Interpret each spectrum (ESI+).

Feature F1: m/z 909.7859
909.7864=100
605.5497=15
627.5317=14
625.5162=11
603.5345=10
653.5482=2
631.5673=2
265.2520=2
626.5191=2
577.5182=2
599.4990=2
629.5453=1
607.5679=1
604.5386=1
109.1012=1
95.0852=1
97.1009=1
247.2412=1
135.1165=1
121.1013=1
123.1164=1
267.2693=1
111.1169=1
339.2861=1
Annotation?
C57H106NaO6+; most likely C57H106O6 as [M+Na]+. No structure assigned. (p = 0.94). Elutes at 1735 s.
Peaks:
- 95.0852 C7H11+
- 97.1009 C7H13+
- 109.1012 C8H13+
- 121.1013 C9H13+
- 123.1164 C9H15+
- 135.1165 C10H15+
- 247.2412 C18H31+
- 265.2520 C18H33O+
- 599.4990 C37H68NaO4+
- 607.5679 C39H75O4+
- 625.5162 C39H70NaO4+
- 629.5453 C39H74NaO4+
- 631.5673 C41H75O4+
- 653.5482 C41H74NaO4+
- 909.7864 C57H106NaO6+ (precursor)

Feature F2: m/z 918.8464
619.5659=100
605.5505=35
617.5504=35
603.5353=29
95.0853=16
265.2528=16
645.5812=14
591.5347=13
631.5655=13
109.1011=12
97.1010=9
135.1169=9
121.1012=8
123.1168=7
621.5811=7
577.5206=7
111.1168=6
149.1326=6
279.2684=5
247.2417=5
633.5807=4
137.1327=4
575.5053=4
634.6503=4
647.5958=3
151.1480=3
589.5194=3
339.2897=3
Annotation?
Level 3: TG 55:2 | C58H108O6 | [M+NH4]+. Sum composition; the individual chains are not resolved. Elutes at 1736 s.
Peaks:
- 95.0853 C7H11+
- 97.1010 C7H13+
- 109.1011 C8H13+
- 111.1168 C8H15+
- 121.1012 C9H13+
- 123.1168 C9H15+
- 135.1169 C10H15+
- 137.1327 C10H17+
- 149.1326 C11H17+
- 247.2417 C18H31+
- 265.2528 C18H33O+
- 279.2684 C19H35O+
- 575.5053 C37H67O4+
- 577.5206 C37H69O4+
- 591.5347 C38H71O4+
- 603.5353 C39H71O4+
- 605.5505 C39H73O4+
- 617.5504 C40H73O4+
- 619.5659 C40H75O4+
- 621.5811 C40H77O4+
- 631.5655 C41H75O4+
- 633.5807 C41H77O4+
- 645.5812 C42H77O4+

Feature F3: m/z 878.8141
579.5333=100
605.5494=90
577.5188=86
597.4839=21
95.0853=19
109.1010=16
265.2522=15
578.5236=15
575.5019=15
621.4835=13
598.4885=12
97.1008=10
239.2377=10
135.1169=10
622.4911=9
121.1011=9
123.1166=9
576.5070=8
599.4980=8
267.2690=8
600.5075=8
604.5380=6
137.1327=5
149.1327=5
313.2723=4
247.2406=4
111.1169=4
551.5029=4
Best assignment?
Level 3: TG 52:1 | C55H104O6 | [M+NH4]+. Elutes at 1738 s.
Peaks:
- 95.0853 C7H11+
- 97.1008 C7H13+
- 109.1010 C8H13+
- 111.1169 C8H15+
- 121.1011 C9H13+
- 123.1166 C9H15+
- 135.1169 C10H15+
- 137.1327 C10H17+
- 149.1327 C11H17+
- 239.2377 C16H31O+
- 265.2522 C18H33O+
- 267.2690 C18H35O+
- 313.2723 C19H37O3+
- 551.5029 C35H67O4+
- 577.5188 C37H69O4+
- 579.5333 C37H71O4+
- 605.5494 C39H73O4+

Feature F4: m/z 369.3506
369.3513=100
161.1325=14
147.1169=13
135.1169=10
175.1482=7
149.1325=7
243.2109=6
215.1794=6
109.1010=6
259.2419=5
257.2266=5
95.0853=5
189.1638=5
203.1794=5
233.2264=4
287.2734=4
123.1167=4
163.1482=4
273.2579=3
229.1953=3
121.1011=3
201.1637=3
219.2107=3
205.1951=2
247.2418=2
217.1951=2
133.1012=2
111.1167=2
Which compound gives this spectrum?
The ion is C27H45+. Likely class: Steroids and steroid derivatives. (p = 1.00). Elutes at 1739 s.
Peaks:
- 95.0853 C7H11+
- 109.1010 C8H13+
- 111.1167 C8H15+
- 121.1011 C9H13+
- 123.1167 C9H15+
- 133.1012 C10H13+
- 135.1169 C10H15+
- 147.1169 C11H15+
- 149.1325 C11H17+
- 161.1325 C12H17+
- 163.1482 C12H19+
- 175.1482 C13H19+
- 189.1638 C14H21+
- 201.1637 C15H21+
- 203.1794 C15H23+
- 205.1951 C15H25+
- 215.1794 C16H23+
- 217.1951 C16H25+
- 219.2107 C16H27+
- 229.1953 C17H25+
- 233.2264 C17H29+
- 243.2109 C18H27+
- 247.2418 C18H31+
- 257.2266 C19H29+
- 259.2419 C19H31+
- 273.2579 C20H33+
- 287.2734 C21H35+
- 369.3513 C27H45+ (precursor)

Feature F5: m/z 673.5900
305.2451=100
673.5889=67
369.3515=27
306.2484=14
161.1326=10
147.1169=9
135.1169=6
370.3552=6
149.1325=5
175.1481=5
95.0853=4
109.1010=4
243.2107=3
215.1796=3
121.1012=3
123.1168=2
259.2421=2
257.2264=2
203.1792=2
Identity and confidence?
C45H78NaO2+; most likely C45H78O2 as [M+Na]+. No structure assigned. Likely class: Steroids and steroid derivatives. (p = 0.97). Elutes at 1740 s.
Peaks:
- 135.1169 C10H15+
- 147.1169 C11H15+
- 149.1325 C11H17+
- 161.1326 C12H17+
- 175.1481 C13H19+
- 305.2451 C18H34NaO2+
- 369.3515 C27H45+
- 673.5889 C45H78NaO2+ (precursor)

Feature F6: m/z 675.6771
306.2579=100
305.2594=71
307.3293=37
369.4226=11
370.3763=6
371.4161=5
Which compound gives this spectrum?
No confident match or formula. Elutes at 1745 s.

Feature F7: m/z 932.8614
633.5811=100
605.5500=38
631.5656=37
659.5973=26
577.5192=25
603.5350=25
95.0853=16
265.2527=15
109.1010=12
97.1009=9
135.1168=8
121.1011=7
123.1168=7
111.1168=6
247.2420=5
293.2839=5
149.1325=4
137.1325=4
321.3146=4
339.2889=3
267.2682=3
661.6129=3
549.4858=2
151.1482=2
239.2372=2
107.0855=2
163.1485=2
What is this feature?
Level 3: TG 56:2 | C59H110O6 | [M+NH4]+. Elutes at 1751 s.
Peaks:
- 95.0853 C7H11+
- 97.1009 C7H13+
- 109.1010 C8H13+
- 111.1168 C8H15+
- 121.1011 C9H13+
- 123.1168 C9H15+
- 135.1168 C10H15+
- 149.1325 C11H17+
- 247.2420 C18H31+
- 265.2527 C18H33O+
- 293.2839 C20H37O+
- 577.5192 C37H69O4+
- 603.5350 C39H71O4+
- 605.5500 C39H73O4+
- 631.5656 C41H75O4+
- 633.5811 C41H77O4+
- 659.5973 C43H79O4+

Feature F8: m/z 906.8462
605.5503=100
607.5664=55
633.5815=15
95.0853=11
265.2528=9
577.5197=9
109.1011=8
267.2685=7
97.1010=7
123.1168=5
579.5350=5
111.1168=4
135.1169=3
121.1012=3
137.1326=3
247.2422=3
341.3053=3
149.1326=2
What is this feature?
Lipid: TG 54:1 (C57H108O6, [M+NH4]+). Elutes at 1752 s.
Peaks:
- 95.0853 C7H11+
- 97.1010 C7H13+
- 109.1011 C8H13+
- 111.1168 C8H15+
- 123.1168 C9H15+
- 265.2528 C18H33O+
- 267.2685 C18H35O+
- 577.5197 C37H69O4+
- 579.5350 C37H71O4+
- 605.5503 C39H73O4+
- 607.5664 C39H75O4+
- 633.5815 C41H77O4+

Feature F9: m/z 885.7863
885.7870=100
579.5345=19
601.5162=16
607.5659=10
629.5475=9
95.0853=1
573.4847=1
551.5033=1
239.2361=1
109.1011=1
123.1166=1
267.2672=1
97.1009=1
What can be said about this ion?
C55H106NaO6+; most likely C55H106O6 as [M+Na]+. No structure assigned. Likely class: Glycerolipids. (p = 0.97). Elutes at 1757 s.
Peaks:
- 95.0853 C7H11+
- 109.1011 C8H13+
- 123.1166 C9H15+
- 239.2361 C16H31O+
- 267.2672 C18H35O+
- 551.5033 C35H67O4+
- 573.4847 C35H66NaO4+
- 579.5345 C37H71O4+
- 601.5162 C37H70NaO4+
- 607.5659 C39H75O4+
- 629.5475 C39H74NaO4+
- 885.7870 C55H106NaO6+ (precursor)

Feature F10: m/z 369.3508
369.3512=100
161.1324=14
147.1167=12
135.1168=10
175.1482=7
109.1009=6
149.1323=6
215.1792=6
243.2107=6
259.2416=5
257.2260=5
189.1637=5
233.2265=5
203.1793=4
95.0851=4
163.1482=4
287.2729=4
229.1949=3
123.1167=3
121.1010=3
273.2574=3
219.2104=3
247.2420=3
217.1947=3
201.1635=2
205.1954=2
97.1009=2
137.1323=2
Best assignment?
The ion is C27H45+. May be an in-source fragment. (p = 1.00). Elutes at 1758 s.
Peaks:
- 95.0851 C7H11+
- 97.1009 C7H13+
- 109.1009 C8H13+
- 121.1010 C9H13+
- 123.1167 C9H15+
- 135.1168 C10H15+
- 137.1323 C10H17+
- 147.1167 C11H15+
- 149.1323 C11H17+
- 161.1324 C12H17+
- 163.1482 C12H19+
- 175.1482 C13H19+
- 189.1637 C14H21+
- 201.1635 C15H21+
- 203.1793 C15H23+
- 205.1954 C15H25+
- 215.1792 C16H23+
- 217.1947 C16H25+
- 219.2104 C16H27+
- 229.1949 C17H25+
- 233.2265 C17H29+
- 243.2107 C18H27+
- 247.2420 C18H31+
- 257.2260 C19H29+
- 259.2416 C19H31+
- 273.2574 C20H33+
- 287.2729 C21H35+
- 369.3512 C27H45+ (precursor)

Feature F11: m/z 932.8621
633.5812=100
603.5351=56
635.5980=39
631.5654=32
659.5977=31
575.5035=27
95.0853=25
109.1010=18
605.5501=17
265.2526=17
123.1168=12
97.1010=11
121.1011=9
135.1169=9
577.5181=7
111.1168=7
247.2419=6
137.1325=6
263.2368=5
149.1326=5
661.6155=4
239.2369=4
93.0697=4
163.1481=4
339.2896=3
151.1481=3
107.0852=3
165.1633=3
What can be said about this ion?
[M+NH4]+ of TG 56:2, C59H110O6 (rule-based lipid annotation). Elutes at 1759 s.
Peaks:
- 95.0853 C7H11+
- 97.1010 C7H13+
- 109.1010 C8H13+
- 111.1168 C8H15+
- 121.1011 C9H13+
- 123.1168 C9H15+
- 135.1169 C10H15+
- 137.1325 C10H17+
- 149.1326 C11H17+
- 247.2419 C18H31+
- 263.2368 C18H31O+
- 265.2526 C18H33O+
- 575.5035 C37H67O4+
- 577.5181 C37H69O4+
- 603.5351 C39H71O4+
- 605.5501 C39H73O4+
- 631.5654 C41H75O4+
- 633.5812 C41H77O4+
- 635.5980 C41H79O4+
- 659.5977 C43H79O4+

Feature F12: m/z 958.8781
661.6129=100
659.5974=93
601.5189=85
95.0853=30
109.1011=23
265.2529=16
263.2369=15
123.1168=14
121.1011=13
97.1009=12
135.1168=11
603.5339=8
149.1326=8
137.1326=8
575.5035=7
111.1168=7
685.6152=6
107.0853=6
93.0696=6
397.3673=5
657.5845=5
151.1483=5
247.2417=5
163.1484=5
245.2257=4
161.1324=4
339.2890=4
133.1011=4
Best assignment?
Level 3: TG 58:3 | C61H112O6 | [M+NH4]+. Elutes at 1759 s.
Peaks:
- 93.0696 C7H9+
- 95.0853 C7H11+
- 97.1009 C7H13+
- 107.0853 C8H11+
- 109.1011 C8H13+
- 111.1168 C8H15+
- 121.1011 C9H13+
- 123.1168 C9H15+
- 135.1168 C10H15+
- 137.1326 C10H17+
- 149.1326 C11H17+
- 151.1483 C11H19+
- 163.1484 C12H19+
- 245.2257 C18H29+
- 247.2417 C18H31+
- 263.2369 C18H31O+
- 265.2529 C18H33O+
- 397.3673 C25H49O3+
- 575.5035 C37H67O4+
- 601.5189 C39H69O4+
- 603.5339 C39H71O4+
- 659.5974 C43H79O4+
- 661.6129 C43H81O4+
- 685.6152 C45H81O4+

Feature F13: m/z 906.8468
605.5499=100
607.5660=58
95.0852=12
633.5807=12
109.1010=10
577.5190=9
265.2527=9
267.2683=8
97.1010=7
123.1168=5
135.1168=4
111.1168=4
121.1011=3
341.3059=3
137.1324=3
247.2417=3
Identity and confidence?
[M+NH4]+ of TG 54:1, C57H108O6 (rule-based lipid annotation). Elutes at 1760 s.
Peaks:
- 95.0852 C7H11+
- 97.1010 C7H13+
- 109.1010 C8H13+
- 111.1168 C8H15+
- 123.1168 C9H15+
- 135.1168 C10H15+
- 265.2527 C18H33O+
- 267.2683 C18H35O+
- 577.5190 C37H69O4+
- 605.5499 C39H73O4+
- 607.5660 C39H75O4+
- 633.5807 C41H77O4+

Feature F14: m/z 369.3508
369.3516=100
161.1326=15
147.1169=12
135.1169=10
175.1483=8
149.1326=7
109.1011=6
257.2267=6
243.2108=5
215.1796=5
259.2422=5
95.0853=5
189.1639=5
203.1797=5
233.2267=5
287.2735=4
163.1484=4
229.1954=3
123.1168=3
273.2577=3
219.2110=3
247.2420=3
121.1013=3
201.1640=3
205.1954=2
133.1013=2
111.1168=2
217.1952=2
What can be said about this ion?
The ion is C27H45+. Likely class: Steroids and steroid derivatives. (p = 1.00). Elutes at 1771 s.
Peaks:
- 95.0853 C7H11+
- 109.1011 C8H13+
- 111.1168 C8H15+
- 121.1013 C9H13+
- 123.1168 C9H15+
- 133.1013 C10H13+
- 135.1169 C10H15+
- 147.1169 C11H15+
- 149.1326 C11H17+
- 161.1326 C12H17+
- 163.1484 C12H19+
- 175.1483 C13H19+
- 189.1639 C14H21+
- 201.1640 C15H21+
- 203.1797 C15H23+
- 205.1954 C15H25+
- 215.1796 C16H23+
- 217.1952 C16H25+
- 219.2110 C16H27+
- 229.1954 C17H25+
- 233.2267 C17H29+
- 243.2108 C18H27+
- 247.2420 C18H31+
- 257.2267 C19H29+
- 259.2422 C19H31+
- 273.2577 C20H33+
- 287.2735 C21H35+
- 369.3516 C27H45+ (precursor)

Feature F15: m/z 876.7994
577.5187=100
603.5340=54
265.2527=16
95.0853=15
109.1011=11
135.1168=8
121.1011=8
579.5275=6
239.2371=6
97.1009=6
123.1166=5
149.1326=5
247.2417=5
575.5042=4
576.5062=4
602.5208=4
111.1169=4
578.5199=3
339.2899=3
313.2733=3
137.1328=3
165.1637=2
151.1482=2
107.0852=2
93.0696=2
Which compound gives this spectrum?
triacylglycerol; TG 52:2; C55H102O6; [M+NH4]+. Elutes at 1776 s.
Peaks:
- 95.0853 C7H11+
- 97.1009 C7H13+
- 109.1011 C8H13+
- 121.1011 C9H13+
- 123.1166 C9H15+
- 135.1168 C10H15+
- 149.1326 C11H17+
- 239.2371 C16H31O+
- 247.2417 C18H31+
- 265.2527 C18H33O+
- 575.5042 C37H67O4+
- 577.5187 C37H69O4+
- 603.5340 C39H71O4+

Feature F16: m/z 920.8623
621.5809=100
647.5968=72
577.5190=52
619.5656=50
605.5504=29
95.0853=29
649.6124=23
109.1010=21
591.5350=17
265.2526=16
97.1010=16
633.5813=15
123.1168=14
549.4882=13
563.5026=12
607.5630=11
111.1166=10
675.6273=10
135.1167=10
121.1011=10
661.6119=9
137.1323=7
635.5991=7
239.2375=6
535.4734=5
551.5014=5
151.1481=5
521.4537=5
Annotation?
triacylglycerol; TG 55:1; C58H110O6; [M+NH4]+. Only the total of carbons and double bonds is known. Elutes at 1779 s.
Peaks:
- 95.0853 C7H11+
- 97.1010 C7H13+
- 109.1010 C8H13+
- 111.1166 C8H15+
- 121.1011 C9H13+
- 123.1168 C9H15+
- 135.1167 C10H15+
- 137.1323 C10H17+
- 151.1481 C11H19+
- 239.2375 C16H31O+
- 265.2526 C18H33O+
- 535.4734 C34H63O4+
- 549.4882 C35H65O4+
- 551.5014 C35H67O4+
- 563.5026 C36H67O4+
- 577.5190 C37H69O4+
- 591.5350 C38H71O4+
- 605.5504 C39H73O4+
- 607.5630 C39H75O4+
- 619.5656 C40H75O4+
- 621.5809 C40H77O4+
- 633.5813 C41H77O4+
- 635.5991 C41H79O4+
- 647.5968 C42H79O4+
- 649.6124 C42H81O4+
- 661.6119 C43H81O4+
- 675.6273 C44H83O4+

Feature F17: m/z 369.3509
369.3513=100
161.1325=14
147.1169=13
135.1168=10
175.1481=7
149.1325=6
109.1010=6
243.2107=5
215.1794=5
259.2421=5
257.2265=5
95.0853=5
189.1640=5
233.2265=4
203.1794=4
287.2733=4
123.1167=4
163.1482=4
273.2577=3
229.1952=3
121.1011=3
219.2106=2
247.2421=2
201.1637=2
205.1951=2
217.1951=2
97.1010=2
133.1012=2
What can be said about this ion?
The ion is C27H45+. (p = 1.00). Elutes at 1784 s.
Peaks:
- 95.0853 C7H11+
- 97.1010 C7H13+
- 109.1010 C8H13+
- 121.1011 C9H13+
- 123.1167 C9H15+
- 133.1012 C10H13+
- 135.1168 C10H15+
- 147.1169 C11H15+
- 149.1325 C11H17+
- 161.1325 C12H17+
- 163.1482 C12H19+
- 175.1481 C13H19+
- 189.1640 C14H21+
- 201.1637 C15H21+
- 203.1794 C15H23+
- 205.1951 C15H25+
- 215.1794 C16H23+
- 217.1951 C16H25+
- 219.2106 C16H27+
- 229.1952 C17H25+
- 233.2265 C17H29+
- 243.2107 C18H27+
- 247.2421 C18H31+
- 257.2265 C19H29+
- 259.2421 C19H31+
- 273.2577 C20H33+
- 287.2733 C21H35+
- 369.3513 C27H45+ (precursor)

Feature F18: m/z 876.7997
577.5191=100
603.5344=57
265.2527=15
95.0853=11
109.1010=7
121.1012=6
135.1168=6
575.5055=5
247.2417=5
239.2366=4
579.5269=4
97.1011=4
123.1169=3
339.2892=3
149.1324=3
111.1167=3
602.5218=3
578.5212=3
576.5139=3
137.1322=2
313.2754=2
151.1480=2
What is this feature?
[M+NH4]+ of TG 52:2, C55H102O6 (rule-based lipid annotation). Elutes at 1786 s.
Peaks:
- 95.0853 C7H11+
- 97.1011 C7H13+
- 109.1010 C8H13+
- 121.1012 C9H13+
- 135.1168 C10H15+
- 239.2366 C16H31O+
- 247.2417 C18H31+
- 265.2527 C18H33O+
- 575.5055 C37H67O4+
- 577.5191 C37H69O4+
- 603.5344 C39H71O4+

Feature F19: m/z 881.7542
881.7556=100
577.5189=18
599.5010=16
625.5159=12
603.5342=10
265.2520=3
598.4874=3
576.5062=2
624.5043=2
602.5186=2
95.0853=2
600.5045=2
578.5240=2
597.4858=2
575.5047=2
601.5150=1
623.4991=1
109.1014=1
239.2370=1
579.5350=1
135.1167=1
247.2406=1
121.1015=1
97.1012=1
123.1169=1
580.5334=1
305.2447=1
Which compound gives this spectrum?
C55H102NaO6+; most likely C55H102O6 as [M+Na]+. No structure assigned. Likely class: Glycerolipids. (p = 0.95). Elutes at 1788 s.
Peaks:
- 95.0853 C7H11+
- 97.1012 C7H13+
- 109.1014 C8H13+
- 121.1015 C9H13+
- 123.1169 C9H15+
- 135.1167 C10H15+
- 239.2370 C16H31O+
- 265.2520 C18H33O+
- 575.5047 C37H67O4+
- 577.5189 C37H69O4+
- 579.5350 C37H71O4+
- 597.4858 C37H66NaO4+
- 601.5150 C37H70NaO4+
- 623.4991 C39H68NaO4+
- 625.5159 C39H70NaO4+
- 881.7556 C55H102NaO6+ (precursor)

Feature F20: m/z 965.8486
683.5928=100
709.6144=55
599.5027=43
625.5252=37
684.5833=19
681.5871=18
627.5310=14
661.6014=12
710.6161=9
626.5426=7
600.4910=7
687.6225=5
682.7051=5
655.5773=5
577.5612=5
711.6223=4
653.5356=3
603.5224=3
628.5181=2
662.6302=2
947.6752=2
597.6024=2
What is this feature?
Best ion formula, uncertain: C61H114NaO6+. Elutes at 1792 s.
Peaks:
- 627.5310 C39H72NaO4+
- 683.5928 C43H80NaO4+

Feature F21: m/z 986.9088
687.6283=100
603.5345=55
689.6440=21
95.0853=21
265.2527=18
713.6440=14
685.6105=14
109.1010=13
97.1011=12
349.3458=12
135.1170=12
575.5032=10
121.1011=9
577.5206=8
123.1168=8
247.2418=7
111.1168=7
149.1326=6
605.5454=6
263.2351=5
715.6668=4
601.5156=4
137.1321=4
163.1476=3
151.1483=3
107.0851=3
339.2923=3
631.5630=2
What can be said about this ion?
Lipid: TG 60:3 (C63H116O6, [M+NH4]+). Only the total of carbons and double bonds is known. Elutes at 1793 s.
Peaks:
- 95.0853 C7H11+
- 97.1011 C7H13+
- 109.1010 C8H13+
- 111.1168 C8H15+
- 121.1011 C9H13+
- 123.1168 C9H15+
- 135.1170 C10H15+
- 149.1326 C11H17+
- 247.2418 C18H31+
- 265.2527 C18H33O+
- 349.3458 C24H45O+
- 575.5032 C37H67O4+
- 577.5206 C37H69O4+
- 603.5345 C39H71O4+
- 685.6105 C45H81O4+
- 687.6283 C45H83O4+
- 689.6440 C45H85O4+
- 713.6440 C47H85O4+

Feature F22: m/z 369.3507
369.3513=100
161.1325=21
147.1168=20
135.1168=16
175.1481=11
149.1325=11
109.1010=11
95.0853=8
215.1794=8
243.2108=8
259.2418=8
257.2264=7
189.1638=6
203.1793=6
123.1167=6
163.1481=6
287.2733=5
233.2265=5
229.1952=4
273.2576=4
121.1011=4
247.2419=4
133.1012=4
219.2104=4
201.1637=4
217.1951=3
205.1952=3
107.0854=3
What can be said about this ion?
The ion is C27H45+. Likely class: Steroids and steroid derivatives. (p = 1.00). Elutes at 1796 s.
Peaks:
- 95.0853 C7H11+
- 107.0854 C8H11+
- 109.1010 C8H13+
- 121.1011 C9H13+
- 123.1167 C9H15+
- 133.1012 C10H13+
- 135.1168 C10H15+
- 147.1168 C11H15+
- 149.1325 C11H17+
- 161.1325 C12H17+
- 163.1481 C12H19+
- 175.1481 C13H19+
- 189.1638 C14H21+
- 201.1637 C15H21+
- 203.1793 C15H23+
- 205.1952 C15H25+
- 215.1794 C16H23+
- 217.1951 C16H25+
- 219.2104 C16H27+
- 229.1952 C17H25+
- 233.2265 C17H29+
- 243.2108 C18H27+
- 247.2419 C18H31+
- 257.2264 C19H29+
- 259.2418 C19H31+
- 273.2576 C20H33+
- 287.2733 C21H35+
- 369.3513 C27H45+ (precursor)

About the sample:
Instrument: LTQ Velos ETD
Method: LC-MS/MS lipidomics positive mode
Run type: pooled QC
Data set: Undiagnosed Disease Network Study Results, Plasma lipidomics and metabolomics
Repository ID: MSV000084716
